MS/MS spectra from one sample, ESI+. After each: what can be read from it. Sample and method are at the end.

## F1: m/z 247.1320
229.1216:1.000 "C15H17O2+"
187.0748:0.489 "C12H11O2+"
175.0748:0.367 "C11H11O2+"
247.1319:0.328 "C15H19O3+ precursor"
159.0795:0.263 "C11H11O+"
201.1264:0.222
145.0645:0.134 "C10H9O+"
230.1250:0.124
229.0856:0.112
124.0867:0.061
Result: Composition C15H19O3+; not identified further. (p = 1.00). Elutes at 9.2 min.

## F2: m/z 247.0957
229.0854:1.000 "C14H13O3+"
247.0957:0.187 "C14H15O4+ precursor"
205.0854:0.125 "C12H13O3+"
230.0884:0.090
201.0909:0.053 "C13H13O2+"
214.0621:0.039
190.0622:0.032
Result: Ion C14H15O4+, likely [M+H]+ of C14H14O4; structure open. (p = 0.98). Elutes at 8.8 min.
Candidates for C14H14O4 [M+H]+, with the chance of each: Torachrysone, COc1cc(O)c2c(O)c(C(C)=O)c(C)cc2c1: 11% | COc1cc(OC)c2c(O)c(C(C)=O)ccc2c1 (in silico): 9% | 1-(1-hydroxy-3,8-dimethoxynaphthalen-2-yl)ethanone, COc1cc2cccc(OC)c2c(O)c1C(C)=O: 5% | none of these: 75%

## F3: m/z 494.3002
280.1689:1.000 "C19H22NO+"
422.2431:0.785 "C25H32N3O3+"
295.1918:0.517 "C17H27O4+"
354.1791:0.380
336.1689:0.334
298.1787:0.242 "C19H24NO2+"
348.2306:0.239 "C24H30NO+"
404.2328:0.219 "C25H30N3O2+"
262.1589:0.191 "C19H20N+"
294.1838:0.184 "C20H24NO+"
Result: Ion C29H40N3O4+, likely [M+H]+ of C29H39N3O4; structure open. (p = 0.94). Elutes at 8.7 min.

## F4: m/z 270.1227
143.0725:1.000 "C10H9N+•"
270.1226:0.930 "C15H16N3O2+ precursor"
171.0911:0.537 "C11H11N2+"
199.0863:0.148 "C12H11N2O+"
170.0831:0.122 "C11H10N2+•"
144.0809:0.069 "C10H10N+"
130.0650:0.044 "C9H8N+"
172.0949:0.034
Result: Composition C15H16N3O2+; not identified further. (p = 0.99). Elutes at 9.0 min.

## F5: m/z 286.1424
201.0541:1.000 "C12H9O3+ (*C(=O)C=CC=Cc1ccc2c(c1)OCO2)"
286.1428:0.412 "C17H20NO3+ precursor"
135.0437:0.107 "C8H7O2+"
202.0578:0.076
69.0703:0.063 "C5H9+"
111.1171:0.041
112.0759:0.039 "C6H10NO+ (*C(=O)N1CCCCC1)"
75.0266:0.038
173.0596:0.022 "C11H9O2+ (*C=CC=Cc1ccc2c(c1)OCO2)"
Result: Level 2: Piperine | C17H19NO3 | [M+H]+ | C1CCCCN1C(=O)C=CC=Cc1ccc2c(c1)OCO2. Compound class: Alkaloids and derivatives. Elutes at 9.1 min.

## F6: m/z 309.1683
125.0959:1.000 "C8H13O+"
183.0647:0.495 "C9H11O4+"
83.0132:0.276 "C4H3O2+"
221.0807:0.195 "C12H13O4+"
107.0857:0.193 "C8H11+"
249.1484:0.114 "C15H21O3+"
179.0701:0.088 "C10H11O3+"
181.0498:0.084 "C9H9O4+"
161.0598:0.080 "C10H9O2+"
193.0862:0.077 "C11H13O3+"
Result: Ion C17H25O5+, likely [M+H]+ of C17H24O5; structure open. (p = 0.93). Elutes at 8.8 min.
Candidates for C17H24O5 [M+H]+, with the chance of each: Neovasinin, CCC(C)C=C(C)C1OCc2c(oc(=O)c(C)c2O)C1(C)O: 25% | Penpolonin E, CCC(C)C(O)C(C)=CC1(C)OCc2c1oc(=O)c(C)c2O: 9% | none of these: 66%

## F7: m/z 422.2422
295.1919:1.000 "C20H25NO+•"
334.1530:0.748
280.1689:0.662 "C19H22NO+"
422.2439:0.409 "C25H32N3O3+ precursor"
320.1380:0.374 "C19H18N3O2+"
350.1848:0.282 "C21H24N3O2+"
266.0918:0.271 "C15H12N3O2+"
226.1220:0.252 "C15H16NO+"
282.1239:0.174 "C16H16N3O2+"
296.1967:0.163
Result: Ion C25H32N3O3+, likely [M+H]+ of C25H31N3O3; structure open. (p = 0.96). Elutes at 8.7 min.

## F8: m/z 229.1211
229.1210:1.000 "C15H17O2+ precursor"
187.0745:0.521 "C12H11O2+"
159.0796:0.361 "C11H11O+"
201.1271:0.308 "C14H17O+"
95.0858:0.213 "C7H11+"
81.0703:0.177 "C6H9+"
145.0642:0.174 "C10H9O+"
206.9407:0.092
175.1475:0.089
109.1014:0.086 "C8H13+"
Result: Composition C15H17O2+; not identified further. (p = 1.00). Elutes at 9.1 min.

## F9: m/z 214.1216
196.1116:1.000 "C14H14N+"
214.1220:0.322 "C14H16NO+ precursor"
156.0804:0.181 "C11H10N+"
181.0880:0.111 "C13H11N+•"
197.1149:0.099
186.1271:0.073 "C13H16N+"
172.1691:0.062
172.1114:0.059 "C12H14N+"
184.1114:0.047 "C13H14N+"
158.0595:0.027
Result: Ion C14H16NO+, likely [M+H]+ of C14H15NO; structure open. (p = 0.89). Elutes at 9.0 min.
Candidates for C14H15NO [M+H]+, with the chance of each: [6-[(1E)-3-methylbuta-1,3-dienyl]-1H-indol-3-yl]methanol, C=C(C)C=Cc1ccc2c(CO)c[nH]c2c1: 10% | none of these: 90%

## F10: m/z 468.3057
184.0728:1.000 "C5H15NO4P+"
104.1071:0.642 "C5H14NO+"
86.0968:0.104 "C5H12N+"
336.1316:0.051
185.0771:0.041
308.1387:0.035
285.2411:0.033
60.0813:0.033
450.3018:0.029
101.8676:0.026
Result: LPC 14:0, C22H46NO7P, [M+H]+; lysophosphatidylcholine by its class-specific fragments. Elutes at 8.9 min.

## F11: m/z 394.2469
270.1227:1.000 "C15H16N3O2+"
338.1843:0.681
198.1271:0.524 "C14H16N+"
266.1894:0.278 "C19H24N+"
211.1348:0.228 "C15H17N+•"
130.0648:0.193 "C9H8N+"
271.1259:0.126
339.1878:0.120
210.1270:0.112 "C15H16N+"
69.0704:0.107 "C5H9+"
Result: Ion C24H32N3O2+, likely [M+H]+ of C24H31N3O2; structure open. Class: Carboxylic acids and derivatives. (p = 1.00). Elutes at 8.9 min.
Candidates for C24H31N3O2 [M+H]+, with the chance of each: tardioxopiperazine A, C=CC(C)(C)c1[nH]c2ccc(CC=C(C)C)cc2c1CC1N=C(O)C(C)N=C1O: 24% | C=CC(C)(C)c1[nH]c2c(CC=C(C)C)cccc2c1CC1NC(=O)C(C)NC1=O: 20% | CC(C)=CCC12CC3C(=O)NC(C)C(=O)N3C1(CC=C(C)C)Nc1ccccc12: 5% | CC(C)=CCN1c2ccccc2C2(CC=C(C)C)CC3C(=O)NC(C)C(=O)N3C12: 4% | none of these: 47%

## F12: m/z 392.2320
196.1115:1.000 "C14H14N+"
264.1737:0.747 "C19H22N+"
336.1688:0.710
69.0704:0.597 "C5H9+"
324.1687:0.538
208.1115:0.487 "C15H14N+"
268.1069:0.428 "C15H14N3O2+"
236.1064:0.376 "C16H14NO+"
149.0228:0.309
184.1116:0.292 "C13H14N+"
Result: Ion C24H30N3O2+, likely [M+H]+ of C24H29N3O2; structure open. Class: Carboxylic acids and derivatives. (p = 0.98). Elutes at 8.7 min.
Candidates for C24H29N3O2 [M+H]+, with the chance of each: Neoechinulin D, C=CC(C)(C)c1[nH]c2cc(CC=C(C)C)ccc2c1C=C1N=C(O)C(C)N=C1O: 7% | isoechinulin A, C=CC(C)(C)c1[nH]c2ccc(CC=C(C)C)cc2c1C=C1NC(=O)C(C)NC1=O: 6% | variecolorin G, C=CC(C)(C)c1[nH]c2c(CC=C(C)C)cccc2c1C=C1N=C(O)C(C)N=C1O: 3% | none of these: 84%

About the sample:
Listed for the study as a whole: Bacteria, Fungi
Acquired on: Q Exactive Plus
Sample: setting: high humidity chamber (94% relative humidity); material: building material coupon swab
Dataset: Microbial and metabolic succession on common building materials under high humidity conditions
Tags: metabolomics, built environment
Repository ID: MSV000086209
